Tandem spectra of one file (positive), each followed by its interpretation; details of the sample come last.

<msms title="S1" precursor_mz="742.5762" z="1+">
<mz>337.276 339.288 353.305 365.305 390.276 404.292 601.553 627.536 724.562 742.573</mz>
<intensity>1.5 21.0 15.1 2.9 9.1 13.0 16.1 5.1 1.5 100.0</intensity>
<label>"" "C21H39O3+" "C22H41O3+" "C23H41O3+" "" "" "C40H73O3+ (C2H8NO4P lost)" "" "C42H79NO6P+ (H2O lost)" "C42H81NO7P+ precursor"</label>
</msms>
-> Likely formula C42H80NO7P ([M+H]+, ion C42H81NO7P+). Likely class: Glycerophospholipids. It comes off at 7.6 min.

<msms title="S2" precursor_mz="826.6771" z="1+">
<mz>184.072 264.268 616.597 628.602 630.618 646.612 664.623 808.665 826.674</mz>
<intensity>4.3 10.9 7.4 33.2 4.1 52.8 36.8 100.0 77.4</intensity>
<label>"" "C18H34N+" "" "C42H78NO2+ (C6H14O7 lost)" "C42H80NO2+ (C6H12O7 lost)" "C42H80NO3+ (C6H12O6 lost)" "C42H82NO4+ (C6H10O5 lost)" "C48H90NO8+ (H2O lost)" "C48H92NO9+ precursor"</label>
</msms>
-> Likely formula C48H91NO9 ([M+H]+, ion C48H92NO9+). It comes off at 7.6 min.

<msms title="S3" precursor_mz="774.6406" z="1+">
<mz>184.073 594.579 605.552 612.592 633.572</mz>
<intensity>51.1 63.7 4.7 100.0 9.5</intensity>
<label>"C5H15NO4P+" "C38H76NO3+ (C6H13O4P lost)" "" "C38H78NO4+ (C6H11O3P lost)" ""</label>
</msms>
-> Level 3: PC O-36:1 | C44H88NO7P | [M+H]+. It comes off at 7.5 min.

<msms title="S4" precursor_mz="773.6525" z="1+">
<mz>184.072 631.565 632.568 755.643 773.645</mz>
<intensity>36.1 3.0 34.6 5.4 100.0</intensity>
<label>"C5H15NO4P+" "" "" "C44H88N2O5P+ (H2O lost)" "C44H90N2O6P+ precursor"</label>
</msms>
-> Lipid: SM 39:1;O2 (C44H89N2O6P, [M+H]+). It comes off at 7.6 min.

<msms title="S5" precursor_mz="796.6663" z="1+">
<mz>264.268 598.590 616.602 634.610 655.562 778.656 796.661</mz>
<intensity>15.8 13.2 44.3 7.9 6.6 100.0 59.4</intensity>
<label>"C18H34N+" "C41H76NO+ (C6H14O7 lost)" "C41H78NO2+ (C6H12O6 lost)" "C41H80NO3+ (C6H10O5 lost)" "" "C47H88NO7+ (H2O lost)" "C47H90NO8+ precursor"</label>
</msms>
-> Likely formula C47H89NO8 ([M+H]+, ion C47H90NO8+). It comes off at 7.7 min.

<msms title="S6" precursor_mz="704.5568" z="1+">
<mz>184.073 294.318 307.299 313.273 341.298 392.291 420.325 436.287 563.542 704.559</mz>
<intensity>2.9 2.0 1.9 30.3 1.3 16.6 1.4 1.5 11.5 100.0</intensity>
<label>"C5H15NO4P+" "" "C21H39O+" "C19H37O3+" "" "C20H43NO4P+" "C22H47NO4P+" "" "" "C39H79NO7P+ precursor"</label>
</msms>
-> The ion is C39H79NO7P+. Likely class: Glycerophospholipids. It comes off at 7.8 min.

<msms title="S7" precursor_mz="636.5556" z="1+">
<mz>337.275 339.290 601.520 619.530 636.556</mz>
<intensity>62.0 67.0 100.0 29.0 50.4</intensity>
<label>"" "C24H37N+•" "C39H69O4+ (H2O + NH3 lost)" "C39H71O5+ (NH3 lost)" "C39H74NO5+ precursor"</label>
</msms>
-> The ion is C39H74NO5+. It comes off at 7.6 min.

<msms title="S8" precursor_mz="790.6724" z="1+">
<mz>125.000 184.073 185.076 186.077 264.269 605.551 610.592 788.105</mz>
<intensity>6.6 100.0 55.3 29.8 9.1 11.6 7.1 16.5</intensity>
<label>"C2H6O4P+" "C5H15NO4P+" "" "" "C18H34N+" "" "C42H76NO+ (C3H17O6P lost)" ""</label>
</msms>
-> Lipid: PC O-37:0 (C45H92NO7P, [M+H]+). It comes off at 7.5 min.

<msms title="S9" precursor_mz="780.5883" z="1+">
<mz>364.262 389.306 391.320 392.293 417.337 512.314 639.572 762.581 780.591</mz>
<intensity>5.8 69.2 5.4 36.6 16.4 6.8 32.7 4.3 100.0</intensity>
<label>"C25H34NO+" "C25H41O3+" "C25H43O3+" "" "" "C27H47NO6P+" "C43H75O3+ (C2H8NO4P lost)" "C45H81NO6P+ (H2O lost)" "C45H83NO7P+ precursor"</label>
</msms>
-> Likely formula C45H82NO7P ([M+H]+, ion C45H83NO7P+). It comes off at 7.7 min.

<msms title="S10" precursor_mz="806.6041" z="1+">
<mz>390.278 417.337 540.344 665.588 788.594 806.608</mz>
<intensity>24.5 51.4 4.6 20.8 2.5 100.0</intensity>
<label>"" "" "C29H51NO6P+" "C45H77O3+ (C2H8NO4P lost)" "C47H83NO6P+ (H2O lost)" "C47H85NO7P+ precursor"</label>
</msms>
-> Likely formula C47H84NO7P ([M+H]+, ion C47H85NO7P+). It comes off at 7.7 min.

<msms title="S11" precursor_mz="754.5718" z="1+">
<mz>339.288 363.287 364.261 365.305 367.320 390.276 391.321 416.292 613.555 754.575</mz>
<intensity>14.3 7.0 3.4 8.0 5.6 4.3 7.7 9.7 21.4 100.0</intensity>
<label>"C21H39O3+" "C23H39O3+" "" "C23H41O3+" "C23H43O3+" "" "C25H43O3+" "C22H43NO4P+" "C41H73O3+ (C2H8NO4P lost)" "C43H81NO7P+ precursor"</label>
</msms>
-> Lipid PE O-38:4 (C43H80NO7P, [M+H]+); chains and positions are not fixed. It comes off at 7.5 min.

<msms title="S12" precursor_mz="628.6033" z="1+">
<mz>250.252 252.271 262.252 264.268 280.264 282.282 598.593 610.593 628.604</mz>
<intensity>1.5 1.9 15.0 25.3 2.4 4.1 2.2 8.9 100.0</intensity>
<label>"C17H32N+" "" "C18H32N+" "C18H34N+" "C18H34NO+" "" "C41H76NO+ (CH2O lost)" "C42H76NO+ (H2O lost)" "C42H78NO2+ precursor"</label>
</msms>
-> The ion is C42H78NO2+. Likely class: Sphingolipids. It comes off at 7.6 min.

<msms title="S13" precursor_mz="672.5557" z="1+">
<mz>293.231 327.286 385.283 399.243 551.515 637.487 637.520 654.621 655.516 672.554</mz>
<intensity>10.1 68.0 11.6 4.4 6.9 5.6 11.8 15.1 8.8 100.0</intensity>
<label>"C15H33O5+" "C20H39O3+" "" "" "C39H67O+ (C3H7NO4 lost)" "" "C42H69O4+ (H2O + NH3 lost)" "" "" "C42H74NO5+ precursor"</label>
</msms>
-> Best ion formula, uncertain: C42H74NO5+. It comes off at 7.8 min.

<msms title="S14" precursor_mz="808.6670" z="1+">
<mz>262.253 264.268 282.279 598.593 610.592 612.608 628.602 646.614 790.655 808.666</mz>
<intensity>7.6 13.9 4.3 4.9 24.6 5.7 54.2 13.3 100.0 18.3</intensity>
<label>"C18H32N+" "C18H34N+" "C18H36NO+" "C41H76NO+" "C42H76NO+ (C6H14O7 lost)" "C42H78NO+ (C6H12O7 lost)" "C42H78NO2+ (C6H12O6 lost)" "C42H80NO3+ (C6H10O5 lost)" "C48H88NO7+ (H2O lost)" "C48H90NO8+ precursor"</label>
</msms>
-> Likely formula C48H89NO8 ([M+H]+, ion C48H90NO8+). It comes off at 7.5 min.

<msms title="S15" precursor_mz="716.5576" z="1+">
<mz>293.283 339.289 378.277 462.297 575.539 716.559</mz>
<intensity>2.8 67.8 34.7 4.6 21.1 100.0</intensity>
<label>"C20H37O+" "C21H39O3+" "" "C23H45NO6P+" "C38H71O3+ (C2H8NO4P lost)" "C40H79NO7P+ precursor"</label>
</msms>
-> Likely formula C40H78NO7P ([M+H]+, ion C40H79NO7P+). Likely class: Glycerophospholipids. It comes off at 7.5 min.

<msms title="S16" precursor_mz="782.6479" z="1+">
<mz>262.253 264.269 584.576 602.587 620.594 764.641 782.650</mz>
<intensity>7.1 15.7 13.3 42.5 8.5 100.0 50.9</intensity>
<label>"C18H32N+" "C18H34N+" "C40H74NO+ (C6H14O7 lost)" "C40H76NO2+ (C6H12O6 lost)" "C40H78NO3+ (C6H10O5 lost)" "C46H86NO7+ (H2O lost)" "C46H88NO8+ precursor"</label>
</msms>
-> Likely formula C46H87NO8 ([M+H]+, ion C46H88NO8+). It comes off at 7.5 min.

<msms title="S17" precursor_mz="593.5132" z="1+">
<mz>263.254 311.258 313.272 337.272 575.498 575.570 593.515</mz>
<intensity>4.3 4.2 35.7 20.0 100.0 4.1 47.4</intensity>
<label>"" "C19H35O3+" "C19H37O3+" "C21H37O3+" "C37H67O4+ (H2O lost)" "" "C37H69O5+ precursor"</label>
</msms>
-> Likely formula C37H68O5 ([M+H]+, ion C37H69O5+). It comes off at 7.7 min.

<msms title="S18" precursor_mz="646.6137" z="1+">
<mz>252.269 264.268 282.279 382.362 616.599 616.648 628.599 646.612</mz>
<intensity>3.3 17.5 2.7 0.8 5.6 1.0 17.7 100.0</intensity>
<label>"C17H34N+" "C18H34N+" "C18H36NO+" "" "C41H78NO2+ (CH2O lost)" "" "C42H78NO2+ (H2O lost)" "C42H80NO3+ precursor"</label>
</msms>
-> ceramide; Cer 18:1;O2/24:2; C42H79NO3; [M+H]+. It comes off at 7.8 min.

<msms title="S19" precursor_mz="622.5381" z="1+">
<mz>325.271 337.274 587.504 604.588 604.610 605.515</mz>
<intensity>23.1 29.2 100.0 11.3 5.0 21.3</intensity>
<label>"" "C21H37O3+" "C38H67O4+ (H2O + NH3 lost)" "" "" "C38H69O5+ (NH3 lost)"</label>
</msms>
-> Level 3: DG 17:1_18:2 | C38H68O5 | [M+NH4]+. It comes off at 7.5 min.

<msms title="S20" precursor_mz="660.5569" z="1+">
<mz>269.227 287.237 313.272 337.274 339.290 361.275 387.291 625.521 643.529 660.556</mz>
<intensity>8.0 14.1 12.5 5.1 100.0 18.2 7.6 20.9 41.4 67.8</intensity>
<label>"C20H29+" "C20H31O+" "C19H37O3+" "C21H37O3+" "C21H39O3+" "C26H35N+•" "" "" "C41H71O5+ (NH3 lost)" "C41H74NO5+ precursor"</label>
</msms>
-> [M+NH4]+ of DG 38:5, C41H70O5 (rule-based lipid annotation). It comes off at 7.6 min.

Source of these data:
Sample origin: Mus musculus
Strain: C57BL/6
Time: 24 weeks of age
Treatment: high-fat diet
Material: sciatic nerve
Title: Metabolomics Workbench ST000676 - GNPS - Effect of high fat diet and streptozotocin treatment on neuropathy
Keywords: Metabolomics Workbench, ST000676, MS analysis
